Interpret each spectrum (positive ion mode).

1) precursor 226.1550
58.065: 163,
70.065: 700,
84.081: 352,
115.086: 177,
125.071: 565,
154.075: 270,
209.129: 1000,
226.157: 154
Likely formula C11H19N3O2 ([M+H]+, ion C11H20N3O2+). Elutes at 892 s. CE 50.
Annotated peaks: 58.065 C3H8N+; 70.065 C4H8N+; 84.081 C5H10N+; 115.086 C5H11N2O+; 125.071 C6H9N2O+; 154.075 C7H10N2O2+•; 209.129 C11H17N2O2+ (loss of NH3); 226.157 precursor
Candidates for C11H19N3O2 [M+H]+, with the chance of each: NCCCCC1NC(=O)C2CCCN2C1=O: 0.30; none of these: 0.70

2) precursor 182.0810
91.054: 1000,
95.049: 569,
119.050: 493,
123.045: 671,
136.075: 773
[M+H]+, C9H11NO3, Oc1ccc(CC(N)C(=O)O)cc1, Tyrosine [level 2]. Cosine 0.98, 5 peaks. Elutes at 893 s. CE 50.
Annotated peaks: 91.054 C7H7+ benzyl/tropylium; 95.049 C6H7O+ from *c1ccc(O)cc1; 119.050 C8H7O+ (loss of CH5NO2); 123.045 C7H7O2+ (loss of C2H5NO); 136.075 C8H10NO+ tyrosine immonium

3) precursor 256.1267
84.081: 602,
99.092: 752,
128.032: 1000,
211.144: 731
Likely formula C9H19N3O4 ([M+Na]+, ion C9H19N3NaO4+). This ion alone may not settle the call. Elutes at 893 s. CE 50.
Annotated peaks: 84.081 C5H10N+; 99.092 C5H11N2+; 128.032 C3H7NNaO3+

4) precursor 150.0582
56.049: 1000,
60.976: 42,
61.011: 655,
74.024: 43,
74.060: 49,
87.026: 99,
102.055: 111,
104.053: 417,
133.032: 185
C5H11NO2S, seen as [M+H]+. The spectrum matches Methionine, CSCCC(N)C(=O)O (MSI level 2). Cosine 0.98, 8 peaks. Elutes at 894 s. CE 50.
Annotated peaks: 56.049 C3H6N+ (loss of C2H6O2S); 61.011 C2H5S+ (loss of C3H7NO2); 74.024 C2H4NO2+ (loss of C3H8S); 74.060 C3H8NO+ (loss of C2H4OS); 87.026 C4H7S+ (loss of CH5NO2); 102.055 C4H8NO2+ (loss of CH4S); 104.053 C4H10NS+ (loss of CH2O2); 133.032 C5H9O2S+ (loss of NH3)

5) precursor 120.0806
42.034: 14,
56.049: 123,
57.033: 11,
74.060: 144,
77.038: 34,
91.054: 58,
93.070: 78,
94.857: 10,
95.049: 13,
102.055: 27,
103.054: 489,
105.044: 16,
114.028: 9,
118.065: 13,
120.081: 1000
Ion formula C8H10N+; adduct and structure open. Possibly formed in the source. Elutes at 894 s. CE 50.
Annotated peaks: 56.049 C3H6N+ (loss of C5H4); 77.038 C6H5+ (loss of C2H5N); 91.054 C7H7+ (loss of CH3N); 93.070 C7H9+ (loss of HCN); 103.054 C8H7+ (loss of NH3); 120.081 precursor

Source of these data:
Sample origin: Escherichia coli
Acquired on: Thermo Orbitrap Exploris 240
This injection: treatment: untreated growth control; material: culture supernatant; strain: clinical isolate; time: 2 h
Dataset: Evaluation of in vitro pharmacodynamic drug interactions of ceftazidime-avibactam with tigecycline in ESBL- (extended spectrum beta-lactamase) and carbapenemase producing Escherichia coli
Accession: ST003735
